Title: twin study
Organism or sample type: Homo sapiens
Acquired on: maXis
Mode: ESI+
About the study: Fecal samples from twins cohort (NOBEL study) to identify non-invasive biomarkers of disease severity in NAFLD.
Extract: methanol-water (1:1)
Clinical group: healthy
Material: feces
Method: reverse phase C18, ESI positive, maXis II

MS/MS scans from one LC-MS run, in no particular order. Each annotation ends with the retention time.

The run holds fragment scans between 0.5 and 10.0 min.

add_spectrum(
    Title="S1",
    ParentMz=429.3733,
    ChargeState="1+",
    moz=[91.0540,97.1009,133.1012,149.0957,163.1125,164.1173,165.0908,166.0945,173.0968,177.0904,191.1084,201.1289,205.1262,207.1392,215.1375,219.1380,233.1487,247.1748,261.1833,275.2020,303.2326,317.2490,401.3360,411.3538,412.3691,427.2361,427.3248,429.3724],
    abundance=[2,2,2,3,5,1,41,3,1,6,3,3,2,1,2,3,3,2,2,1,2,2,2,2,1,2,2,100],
    ann=["","C7H13+","C10H13+","C10H13O+","","","C10H13O2+","","","C11H13O2+","","","","","","C14H19O2+","","","","","","","","","","","","C29H49O2+ (precursor)"]
)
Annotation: The ion is C29H49O2+. Estimated probability 0.98. RT = 8.7 min

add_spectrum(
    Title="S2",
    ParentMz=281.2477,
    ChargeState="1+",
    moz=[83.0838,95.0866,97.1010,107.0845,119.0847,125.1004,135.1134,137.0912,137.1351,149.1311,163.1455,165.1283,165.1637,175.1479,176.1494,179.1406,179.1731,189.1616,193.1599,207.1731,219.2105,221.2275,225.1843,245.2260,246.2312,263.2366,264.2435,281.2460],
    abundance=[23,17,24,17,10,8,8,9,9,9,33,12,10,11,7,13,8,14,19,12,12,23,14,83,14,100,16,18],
    ann=["","","C7H13+ (C11H20O2 lost)","C8H11+ (C10H22O2 lost)","C9H11+ (C9H22O2 lost)","","","","","C11H17+ (C7H16O2 lost)","","","C12H21+ (C6H12O2 lost)","","","","","","","C14H23O+ (C4H10O lost)","C16H27+ (C2H6O2 lost)","","C14H25O2+ (C4H8 lost)","C18H29+ (2 H2O lost)","","C18H31O+ (H2O lost)","","C18H33O2+ (precursor)"]
)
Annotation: The ion is C18H33O2+. Estimated probability 1.00. RT = 5.1 min

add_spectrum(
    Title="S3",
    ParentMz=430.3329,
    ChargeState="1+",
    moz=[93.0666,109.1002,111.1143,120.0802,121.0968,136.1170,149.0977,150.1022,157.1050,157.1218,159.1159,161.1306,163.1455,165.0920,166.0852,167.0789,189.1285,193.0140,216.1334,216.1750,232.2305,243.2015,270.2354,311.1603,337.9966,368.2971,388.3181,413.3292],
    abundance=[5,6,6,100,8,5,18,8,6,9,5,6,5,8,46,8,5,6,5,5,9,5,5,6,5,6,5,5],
    ann=["","C8H13+","","C8H10N+","","","","","","C9H17O2+","C12H15+","","","","C9H12NO2+","","","","","C15H22N+","","","","","","","C25H42NO2+ (C2H2O lost)",""]
)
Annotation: The ion is C27H44NO3+. Estimated probability 0.96. RT = 7.0 min

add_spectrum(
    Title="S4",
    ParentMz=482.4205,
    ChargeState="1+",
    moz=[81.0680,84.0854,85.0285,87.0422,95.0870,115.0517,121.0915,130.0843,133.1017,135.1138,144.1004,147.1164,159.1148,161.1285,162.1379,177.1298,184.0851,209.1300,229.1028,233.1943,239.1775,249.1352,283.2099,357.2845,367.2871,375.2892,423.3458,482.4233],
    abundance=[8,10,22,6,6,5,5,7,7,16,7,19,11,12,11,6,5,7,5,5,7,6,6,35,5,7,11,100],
    ann=["","","C4H5O2+","","","","","","C10H13+","","","C11H15+","","","","","","","","","","","","","","","C26H47O4+ (C3H9N lost)","C29H56NO4+ (precursor)"]
)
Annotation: Lipid: CAR 22:1 (C29H55NO4, [M+H]+). RT = 6.9 min

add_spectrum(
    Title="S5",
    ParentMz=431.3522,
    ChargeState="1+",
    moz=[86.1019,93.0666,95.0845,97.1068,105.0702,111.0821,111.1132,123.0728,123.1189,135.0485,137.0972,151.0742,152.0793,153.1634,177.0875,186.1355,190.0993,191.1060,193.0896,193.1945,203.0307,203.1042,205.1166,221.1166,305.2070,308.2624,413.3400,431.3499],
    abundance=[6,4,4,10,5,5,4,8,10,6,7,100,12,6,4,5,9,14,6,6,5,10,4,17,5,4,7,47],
    ann=["","","C7H11+","","C8H9+","","","","","","","C9H11O2+","","C11H21+","","","","C12H15O2+","","C14H25+","","","","C13H17O3+","","","C28H45O2+ (H2O lost)","C28H47O3+ (precursor)"]
)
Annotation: The ion is C28H47O3+. Estimated probability 0.94. RT = 5.9 min

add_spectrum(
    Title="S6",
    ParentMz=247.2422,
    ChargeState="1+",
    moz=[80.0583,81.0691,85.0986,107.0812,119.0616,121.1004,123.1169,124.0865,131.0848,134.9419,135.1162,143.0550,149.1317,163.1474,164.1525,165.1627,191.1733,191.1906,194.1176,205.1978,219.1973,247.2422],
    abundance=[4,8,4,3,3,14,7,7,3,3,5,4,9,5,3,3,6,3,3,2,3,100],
    ann=["","C6H9+ (C12H22 lost)","","","","C9H13+ (C9H18 lost)","C9H15+ (C9H16 lost)","","","","C10H15+ (C8H16 lost)","","C11H17+ (C7H14 lost)","C12H19+ (C6H12 lost)","","C12H21+ (C6H10 lost)","","","","","","C18H31+ (precursor)"]
)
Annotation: The ion is C18H31+. Estimated probability 0.96. RT = 5.5 min

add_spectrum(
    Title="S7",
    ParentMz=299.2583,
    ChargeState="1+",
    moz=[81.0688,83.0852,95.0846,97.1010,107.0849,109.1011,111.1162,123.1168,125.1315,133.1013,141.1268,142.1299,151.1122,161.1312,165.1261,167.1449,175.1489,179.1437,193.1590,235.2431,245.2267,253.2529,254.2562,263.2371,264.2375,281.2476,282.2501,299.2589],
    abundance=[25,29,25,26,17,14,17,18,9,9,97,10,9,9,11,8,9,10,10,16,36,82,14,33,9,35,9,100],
    ann=["C6H9+","C6H11+","C7H11+","C7H13+","C8H11+ (C10H24O3 lost)","C8H13+ (C10H22O3 lost)","C8H15+ (C10H20O3 lost)","C9H15+ (C9H20O3 lost)","C9H17+ (C9H18O3 lost)","C10H13+ (C8H22O3 lost)","C9H17O+ (C9H18O2 lost)","","C10H15O+ (C8H20O2 lost)","C12H17+ (C6H18O3 lost)","","","","","","","C18H29+ (3 H2O lost)","C17H33O+ (CH2O2 lost)","","C18H31O+ (2 H2O lost)","","C18H33O2+ (H2O lost)","","C18H35O3+ (precursor)"]
)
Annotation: The ion is C18H35O3+. Estimated probability 1.00. RT = 5.7 min

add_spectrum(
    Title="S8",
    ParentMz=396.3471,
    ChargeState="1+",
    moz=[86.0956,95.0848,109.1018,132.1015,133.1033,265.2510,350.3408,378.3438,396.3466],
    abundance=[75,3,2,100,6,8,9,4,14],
    ann=["C5H12N+","C7H11+","C8H13+","C6H14NO2+","","C18H33O+ (C6H13NO2 lost)","C23H44NO+ (CH2O2 lost)","","C24H46NO3+ (precursor)"]
)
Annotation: C24H45NO3, seen as [M+H]+: FA 18:1 amide of leucine. RT = 7.0 min

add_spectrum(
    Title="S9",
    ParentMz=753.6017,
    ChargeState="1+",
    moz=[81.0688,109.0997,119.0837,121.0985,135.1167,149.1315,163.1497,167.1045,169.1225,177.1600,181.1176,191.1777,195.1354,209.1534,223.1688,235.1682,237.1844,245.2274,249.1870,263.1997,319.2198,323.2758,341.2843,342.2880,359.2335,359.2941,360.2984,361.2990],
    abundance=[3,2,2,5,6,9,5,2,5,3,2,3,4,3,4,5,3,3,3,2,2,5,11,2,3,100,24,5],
    ann=["","","","","C10H15+","C11H17+","","","C10H17O2+","","","","","","","C15H23O2+","","","","","","","C24H37O+","","","C24H39O2+","",""]
)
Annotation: The ion is C48H81O6+. Estimated probability 1.00. RT = 5.3 min
